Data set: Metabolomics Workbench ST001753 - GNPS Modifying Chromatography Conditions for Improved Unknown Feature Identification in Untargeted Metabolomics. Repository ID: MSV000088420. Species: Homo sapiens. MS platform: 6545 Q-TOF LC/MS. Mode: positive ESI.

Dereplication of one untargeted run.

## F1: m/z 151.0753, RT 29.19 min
67.054 ; intensité 999 [C5H7+ (C4H4O2 lost)]
95.086 ; intensité 790 [C7H11+ (C2O2 lost)]
123.080 ; intensité 694 [C8H11O+ (CO lost)]
151.074 ; intensité 576 [precursor]
55.054 ; intensité 401 [C4H7+ (C5H4O2 lost)]
105.070 ; intensité 304 [C8H9+ (CH2O2 lost)]
108.057 ; intensité 291 [C7H8O+•]
69.034 ; intensité 253 [C4H5O+ (C5H6O lost)]
43.018 ; intensité 222 [C2H3O+ (C7H8O lost)]
79.054 ; intensité 202 [C6H7+ (C3H4O2 lost)]
93.070 ; intensité 171 [C7H9+ (C2H2O2 lost)]
77.039 ; intensité 163 [C6H5+ (C3H6O2 lost)]
83.049 ; intensité 113 [C5H7O+ (C4H4O lost)]
81.070 ; intensité 96 [C6H9+ (C3H2O2 lost)]
107.048 ; intensité 79 [C7H7O+ (C2H4O lost)]
80.062 ; intensité 77
41.039 ; intensité 75 [C3H5+ (C6H6O2 lost)]
91.054 ; intensité 68 [C7H7+ (C2H4O2 lost)]
The ion is C9H11O2+. (p = 1.00)

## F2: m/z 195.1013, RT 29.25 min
135.079 ; intensité 999 [C9H11O+ (C2H4O2 lost)]
43.018 ; intensité 350 [C2H3O+ (C9H12O2 lost)]
151.074 ; intensité 239
79.052 ; intensité 211
121.065 ; intensité 204 [C8H9O+ (C3H6O2 lost)]
109.065 ; intensité 193 [C7H9O+ (C4H6O2 lost)]
107.086 ; intensité 192 [C8H11+ (C3H4O3 lost)]
67.054 ; intensité 163 [C5H7+ (C6H8O3 lost)]
105.070 ; intensité 157 [C8H9+ (C3H6O3 lost)]
77.037 ; intensité 139
55.018 ; intensité 132 [C3H3O+ (C8H12O2 lost)]
110.036 ; intensité 131 [C6H6O2+•]
57.070 ; intensité 131 [C4H9+ (C7H6O3 lost)]
81.032 ; intensité 98 [C5H5O+ (C6H10O2 lost)]
95.059 ; intensité 92
87.043 ; intensité 92 [C4H7O2+ (C7H8O lost)]
41.039 ; intensité 87 [C3H5+ (C8H10O3 lost)]
121.100 ; intensité 85 [C9H13+ (C2H2O3 lost)]
The ion is C11H15O3+. (p = 1.00)

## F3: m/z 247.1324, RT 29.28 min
151.075 ; intensité 999 [C9H11O2+ (C6H8O lost)]
203.106 ; intensité 573 [C13H15O2+ (C2H4O lost)]
229.122 ; intensité 362 [C15H17O2+ (H2O lost)]
172.861 ; intensité 223
189.090 ; intensité 136
247.131 ; intensité 123 [precursor]
156.868 ; intensité 106
201.127 ; intensité 105 [C14H17O+ (CH2O2 lost)]
106.086 ; intensité 101
229.235 ; intensité 99
214.098 ; intensité 89
205.120 ; intensité 88
81.070 ; intensité 87 [C6H9+ (C9H10O3 lost)]
191.105 ; intensité 87
177.090 ; intensité 77 [C11H13O2+ (C4H6O lost)]
159.118 ; intensité 68
187.108 ; intensité 65
43.054 ; intensité 59 [C3H7+]
The ion is C15H19O3+. (p = 1.00).
Ranked candidates for C15H20O4 [M+H-H2O]+: Gamma-CEHC, Cc1c(O)cc2c(c1C)OC(C)(CCC(=O)O)CC2, p=36%; Cc1cc2c(c(C)c1O)CCC(C)(CCC(=O)O)O2, p=8%; Cc1cc(O)c(C)c2c1OC(C)(CCC(=O)O)CC2, p=6%; not listed, p=50%

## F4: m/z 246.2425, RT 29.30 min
246.242 ; intensité 999 [precursor]
88.075 ; intensité 235 [C4H10NO+ (C10H22O lost)]
106.086 ; intensité 167 [C4H12NO2+ (C10H20 lost)]
228.231 ; intensité 152 [C14H30NO+ (H2O lost)]
151.075 ; intensité 123
43.055 ; intensité 108 [C3H7+]
70.065 ; intensité 98 [C4H8N+ (C10H24O2 lost)]
57.070 ; intensité 86 [C4H9+ (C10H23NO2 lost)]
102.091 ; intensité 67 [C5H12NO+ (C9H20O lost)]
172.861 ; intensité 62
71.086 ; intensité 45 [C5H11+ (C9H21NO2 lost)]
203.105 ; intensité 45
85.102 ; intensité 43 [C6H13+ (C8H19NO2 lost)]
229.122 ; intensité 42
44.050 ; intensité 42
62.060 ; intensité 29 [C2H8NO+ (C12H24O lost)]
205.121 ; intensité 17
81.071 ; intensité 16
The ion is C14H32NO2+. (p = 1.00).
Ranked candidates: 2-[decyl(2-hydroxyethyl)amino]ethanol, CCCCCCCCCCN(CCO)CCO as [M+H]+, p=32%; Myristic acid, CCCCCCCCCCCCCC(=O)O as [M+NH4]+, p=17%; 2-[2-hydroxyethyl(8-methylnonyl)amino]ethanol, CC(C)CCCCCCCN(CCO)CCO as [M+H]+, p=3%; not listed, p=48%

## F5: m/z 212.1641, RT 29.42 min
69.070 ; intensité 999 [C5H9+ (C7H13NO2 lost)]
83.085 ; intensité 916 [C6H11+ (C6H11NO2 lost)]
93.069 ; intensité 737 [C7H9+ (C5H13NO2 lost)]
71.049 ; intensité 381 [C4H7O+ (C8H15NO lost)]
55.054 ; intensité 370 [C4H7+ (C8H15NO2 lost)]
72.081 ; intensité 368 [C4H10N+ (C8H12O2 lost)]
67.055 ; intensité 355 [C5H7+ (C7H15NO2 lost)]
86.095 ; intensité 340
151.864 ; intensité 333
142.157 ; intensité 273
97.065 ; intensité 252 [C6H9O+ (C6H13NO lost)]
81.070 ; intensité 227 [C6H9+ (C6H13NO2 lost)]
166.157 ; intensité 219
77.038 ; intensité 209 [C6H5+ (C6H17NO2 lost)]
133.096 ; intensité 200
43.054 ; intensité 196 [C3H7+ (C9H15NO2 lost)]
95.086 ; intensité 191 [C7H11+ (C5H11NO2 lost)]
100.073 ; intensité 182
The ion is C12H22NO2+. (p = 0.99)

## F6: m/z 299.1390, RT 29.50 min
299.137 ; intensité 999 [precursor]
271.142 ; intensité 130 [C16H19N2O2+ (CO lost)]
257.127 ; intensité 124 [C15H17N2O2+ (C2H2O lost)]
239.117 ; intensité 93 [C15H15N2O+ (C2H4O2 lost)]
212.127 ; intensité 70
107.087 ; intensité 56
240.126 ; intensité 46 [C15H16N2O+•]
226.108 ; intensité 44
211.085 ; intensité 36
281.127 ; intensité 34 [C17H17N2O2+ (H2O lost)]
197.108 ; intensité 33
284.113 ; intensité 32
256.132 ; intensité 32 [C16H18NO2+ (HNCO lost)]
91.055 ; intensité 31 [C7H7+]
85.028 ; intensité 31 [C4H5O2+]
159.119 ; intensité 31
267.083 ; intensité 29
109.101 ; intensité 28 [C8H13+ (C9H6N2O3 lost)]
The ion is C17H19N2O3+. (p = 0.97)

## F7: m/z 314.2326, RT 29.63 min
85.028 ; intensité 999 [C4H5O2+]
314.231 ; intensité 173 [precursor]
60.081 ; intensité 119 [C3H10N+]
255.158 ; intensité 105 [C14H23O4+ (C3H9N lost)]
153.127 ; intensité 61 [C10H17O+ (C7H15NO3 lost)]
136.074 ; intensité 46
255.112 ; intensité 37
135.116 ; intensité 35
190.084 ; intensité 34
86.032 ; intensité 33
243.114 ; intensité 32
269.124 ; intensité 30
100.038 ; intensité 30
144.100 ; intensité 29
178.085 ; intensité 29
69.071 ; intensité 28
174.091 ; intensité 27
231.110 ; intensité 24
Lipid: CAR 10:1 (C17H31NO4, [M+H]+). The chain is known only by its carbons and double bonds.

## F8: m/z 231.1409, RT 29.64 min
69.070 ; intensité 999 [C5H9+ (C7H14O2S lost)]
61.010 ; intensité 391 [C2H5S+ (C10H18O2 lost)]
57.070 ; intensité 281 [C4H9+ (C8H14O2S lost)]
97.064 ; intensité 233 [C6H9O+ (C6H14OS lost)]
135.117 ; intensité 230 [C10H15+ (C2H8O2S lost)]
55.054 ; intensité 225 [C4H7+ (C8H16O2S lost)]
93.070 ; intensité 216 [C7H9+ (C5H14O2S lost)]
107.085 ; intensité 199 [C8H11+ (C4H12O2S lost)]
81.070 ; intensité 187 [C6H9+ (C6H14O2S lost)]
84.959 ; intensité 179
43.054 ; intensité 171 [C3H7+ (C9H16O2S lost)]
109.101 ; intensité 149 [C8H13+ (C4H10O2S lost)]
95.085 ; intensité 146 [C7H11+ (C5H12O2S lost)]
83.086 ; intensité 121 [C6H11+ (C6H12O2S lost)]
57.034 ; intensité 114 [C3H5O+ (C9H18OS lost)]
73.029 ; intensité 107 [C3H5O2+ (C9H18S lost)]
111.080 ; intensité 104 [C7H11O+ (C5H12OS lost)]
67.055 ; intensité 88 [C5H7+ (C7H16O2S lost)]
The ion is C12H23O2S+. (p = 0.99)

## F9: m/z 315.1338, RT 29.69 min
315.133 ; intensité 999 [precursor]
136.075 ; intensité 133 [C8H10NO+ (C9H9NO3 lost)]
174.091 ; intensité 107 [C11H12NO+ (C6H7NO3 lost)]
269.128 ; intensité 105 [C16H17N2O2+ (CH2O2 lost)]
243.113 ; intensité 97 [C14H15N2O2+ (C3H4O2 lost)]
297.122 ; intensité 89 [C17H17N2O3+ (H2O lost)]
287.139 ; intensité 81 [C16H19N2O3+ (CO lost)]
150.091 ; intensité 81 [C9H12NO+ (C8H7NO3 lost)]
231.113 ; intensité 75 [C13H15N2O2+ (C4H4O2 lost)]
178.086 ; intensité 67 [C10H12NO2+ (C7H7NO2 lost)]
85.029 ; intensité 64 [C4H5O2+]
273.122 ; intensité 59 [C15H17N2O3+ (C2H2O lost)]
245.128 ; intensité 58 [C14H17N2O2+ (C3H2O2 lost)]
270.112 ; intensité 56 [C16H16NO3+ (CH3NO lost)]
272.114 ; intensité 55 [C15H16N2O3+•]
227.116 ; intensité 46
138.055 ; intensité 43 [C7H8NO2+ (C10H11NO2 lost)]
255.111 ; intensité 43
Best ion formula, uncertain: C17H19N2O4+. (p = 0.76)

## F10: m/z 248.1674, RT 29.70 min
69.070 ; intensité 999 [C5H9+ (C7H17NO2S lost)]
61.011 ; intensité 854 [C2H5S+ (C10H21NO2 lost)]
153.127 ; intensité 603 [C10H17O+ (C2H9NOS lost)]
135.116 ; intensité 590 [C10H15+ (C2H11NO2S lost)]
97.065 ; intensité 386 [C6H9O+ (C6H17NOS lost)]
57.071 ; intensité 372 [C4H9+ (C8H17NO2S lost)]
171.137 ; intensité 298 [C10H19O2+ (C2H7NS lost)]
93.070 ; intensité 281 [C7H9+ (C5H17NO2S lost)]
81.070 ; intensité 273 [C6H9+ (C6H17NO2S lost)]
41.039 ; intensité 231 [C3H5+]
111.081 ; intensité 215 [C7H11O+ (C5H15NOS lost)]
111.118 ; intensité 205
43.019 ; intensité 184
55.054 ; intensité 161 [C4H7+ (C8H19NO2S lost)]
83.085 ; intensité 159 [C6H11+ (C6H15NO2S lost)]
67.054 ; intensité 143 [C5H7+ (C7H19NO2S lost)]
71.049 ; intensité 139 [C4H7O+ (C8H19NOS lost)]
73.029 ; intensité 122 [C3H5O2+ (C9H21NS lost)]
The ion is C12H26NO2S+. (p = 0.98)

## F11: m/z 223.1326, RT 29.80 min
163.111 ; intensité 999 [C11H15O+ (C2H4O2 lost)]
121.065 ; intensité 603 [C8H9O+ (C5H10O2 lost)]
145.101 ; intensité 579 [C11H13+ (C2H6O3 lost)]
205.120 ; intensité 441
43.055 ; intensité 331
125.059 ; intensité 326 [C7H9O2+ (C6H10O lost)]
55.018 ; intensité 290 [C3H3O+ (C10H16O2 lost)]
67.055 ; intensité 288
107.083 ; intensité 260
69.069 ; intensité 259 [C5H9+ (C8H10O3 lost)]
93.068 ; intensité 256
159.115 ; intensité 254
119.086 ; intensité 252 [C9H11+ (C4H8O3 lost)]
121.100 ; intensité 233 [C9H13+ (C4H6O3 lost)]
55.054 ; intensité 215 [C4H7+ (C9H12O3 lost)]
135.081 ; intensité 213 [C9H11O+ (C4H8O2 lost)]
163.147 ; intensité 187
101.021 ; intensité 176
The ion is C13H19O3+. (p = 1.00)

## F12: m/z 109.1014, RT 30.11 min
67.054 ; intensité 999 [C5H7+ (C3H6 lost)]
55.054 ; intensité 841 [C4H7+ (C4H6 lost)]
41.039 ; intensité 637 [C3H5+ (C5H8 lost)]
79.054 ; intensité 473 [C6H7+ (C2H6 lost)]
65.038 ; intensité 388 [C5H5+ (C3H8 lost)]
81.070 ; intensité 329 [C6H9+ (C2H4 lost)]
43.055 ; intensité 245 [C3H7+ (C5H6 lost)]
53.040 ; intensité 159
76.999 ; intensité 158
80.062 ; intensité 80
80.940 ; intensité 78
82.979 ; intensité 64
109.099 ; intensité 52
92.050 ; intensité 52
69.071 ; intensité 52
105.071 ; intensité 47
82.063 ; intensité 46
93.044 ; intensité 43
The ion is C8H13+. (p = 0.99)

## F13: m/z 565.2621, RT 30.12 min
389.228 ; intensité 999 [C21H34NaO5+ (C6H8O6 lost)]
565.260 ; intensité 537 [precursor]
390.233 ; intensité 134
193.918 ; intensité 23
483.108 ; intensité 17
199.020 ; intensité 14
154.992 ; intensité 12
543.743 ; intensité 11
445.211 ; intensité 11
115.961 ; intensité 11
Likely formula C27H42O11 ([M+Na]+, ion C27H42NaO11+). Class: Steroids and steroid derivatives. (p = 0.99).
Ranked candidates for C27H42O11 [M+Na]+: Cortolone-3-glucuronide, CC12CC(OC3OC(C(=O)O)C(O)C(O)C3O)CCC1CCC1C2C(=O)CC2(C)C1CCC2(O)C(O)CO, p=21%; CC12CCC(O)CC1CCC1C2C(O)CC2(C)C1CCC2(O)C(=O)COC1OC(C(=O)O)C(O)C(O)C1O, p=11%; CC12CCC(OC3OC(C(=O)O)C(O)C(O)C3O)CC1CCC1C2C(O)CC2(C)C1CCC2(O)C(=O)CO, p=8%; CC12CC(=O)C(OC3OC(C(=O)O)C(O)C(O)C3O)CC1CCC1C2C(O)CC2(C)C1CCC2(O)CCO, p=5%; not listed, p=55%

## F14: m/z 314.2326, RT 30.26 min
85.028 ; intensité 999 [C4H5O2+]
314.231 ; intensité 182 [precursor]
60.081 ; intensité 141 [C3H10N+]
255.158 ; intensité 58 [C14H23O4+ (C3H9N lost)]
69.070 ; intensité 48 [C5H9+]
144.101 ; intensité 23
153.126 ; intensité 17
86.031 ; intensité 17
83.086 ; intensité 12
CAR 10:1, C17H31NO4, [M+H]+; acylcarnitine by its class-specific fragments. The chain is known only by its carbons and double bonds.

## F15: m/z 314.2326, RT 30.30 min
85.028 ; intensité 999 [C4H5O2+]
314.232 ; intensité 167 [precursor]
60.081 ; intensité 146 [C3H10N+]
255.158 ; intensité 53 [C14H23O4+ (C3H9N lost)]
144.102 ; intensité 36
69.070 ; intensité 29
153.127 ; intensité 14
83.085 ; intensité 13
CAR 10:1, C17H31NO4, [M+H]+; acylcarnitine by its class-specific fragments. The chain is known only by its carbons and double bonds.

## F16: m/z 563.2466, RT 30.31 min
387.213 ; intensité 999 [C21H32NaO5+ (C6H8O6 lost)]
563.245 ; intensité 570 [precursor]
199.021 ; intensité 244 [C6H8NaO6+]
388.215 ; intensité 133
429.222 ; intensité 16
162.998 ; intensité 16
233.052 ; intensité 12
427.192 ; intensité 11
272.171 ; intensité 11
159.076 ; intensité 11
Likely formula C27H40O11 ([M+Na]+, ion C27H40NaO11+). (p = 0.98).
Ranked candidates for C27H40O11 [M+Na]+: Tetrahydroaldosterone-3-glucuronide, CC12CCC(OC3OC(C(=O)O)C(O)C(O)C3O)CC1CCC1C2C2CC3(C(O)O2)C(C(=O)CO)CCC13, p=17%; CC12CCC(O)CC1CCC1C2C(=O)CC2(C)C1CCC2(O)C(=O)COC1OC(C(=O)O)C(O)C(O)C1O, p=12%; not listed, p=71%

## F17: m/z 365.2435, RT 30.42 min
219.174 ; intensité 999 [C15H23O+ (C5H10N2O3 lost)]
147.076 ; intensité 415 [C5H11N2O3+]
130.050 ; intensité 213 [C5H8NO3+]
220.177 ; intensité 57
84.045 ; intensité 32
203.141 ; intensité 20
101.070 ; intensité 19
Likely formula C20H32N2O4 ([M+H]+, ion C20H33N2O4+). Class: Carboxylic acids and derivatives. (p = 0.99).
Ranked candidates for C20H32N2O4 [M+H]+: CC(C)(C)c1cc(CNC(CCC(N)=O)C(=O)O)cc(C(C)(C)C)c1O (in silico), p=22%; not listed, p=78%

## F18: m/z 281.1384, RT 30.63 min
179.069 ; intensité 999 [C10H11O3+ (C5H10O2 lost)]
221.117 ; intensité 508 [C13H17O3+ (C2H4O2 lost)]
115.039 ; intensité 428 [C5H7O3+ (C10H14O2 lost)]
207.100 ; intensité 398
203.105 ; intensité 390 [C13H15O2+ (C2H6O3 lost)]
55.018 ; intensité 318 [C3H3O+]
189.091 ; intensité 259 [C12H13O2+ (C3H8O3 lost)]
165.053 ; intensité 251
149.095 ; intensité 130 [C10H13O+ (C5H8O4 lost)]
163.111 ; intensité 115 [C11H15O+ (C4H6O4 lost)]
87.043 ; intensité 107 [C4H7O2+ (C11H14O3 lost)]
185.096 ; intensité 104 [C13H13O+ (C2H8O4 lost)]
231.100 ; intensité 102
161.093 ; intensité 90
147.044 ; intensité 89 [C9H7O2+ (C6H14O3 lost)]
193.050 ; intensité 77 [C10H9O4+ (C5H12O lost)]
175.111 ; intensité 76 [C12H15O+ (C3H6O4 lost)]
167.069 ; intensité 74
The ion is C15H21O5+. (p = 0.99)

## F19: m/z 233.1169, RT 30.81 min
149.059 ; intensité 999 [C9H9O2+ (C5H8O lost)]
121.029 ; intensité 418 [C7H5O2+ (C7H12O lost)]
205.121 ; intensité 284 [C13H17O2+ (CO lost)]
69.034 ; intensité 267 [C4H5O+ (C10H12O2 lost)]
41.039 ; intensité 28
233.115 ; intensité 27 [precursor]
177.088 ; intensité 27
93.032 ; intensité 22
83.085 ; intensité 14
128.872 ; intensité 13
111.045 ; intensité 12
215.106 ; intensité 10
The ion is C14H17O3+. (p = 1.00)

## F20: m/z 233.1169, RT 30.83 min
149.059 ; intensité 999 [C9H9O2+ (C5H8O lost)]
121.028 ; intensité 397 [C7H5O2+ (C7H12O lost)]
205.121 ; intensité 336 [C13H17O2+ (CO lost)]
69.034 ; intensité 215 [C4H5O+ (C10H12O2 lost)]
177.091 ; intensité 50 [C11H13O2+ (C3H4O lost)]
41.039 ; intensité 31
93.033 ; intensité 26
65.038 ; intensité 20
215.142 ; intensité 13
168.864 ; intensité 13
143.083 ; intensité 12
148.909 ; intensité 10
233.117 ; intensité 10 [precursor]
The ion is C14H17O3+. Class: Organooxygen compounds. (p = 1.00)
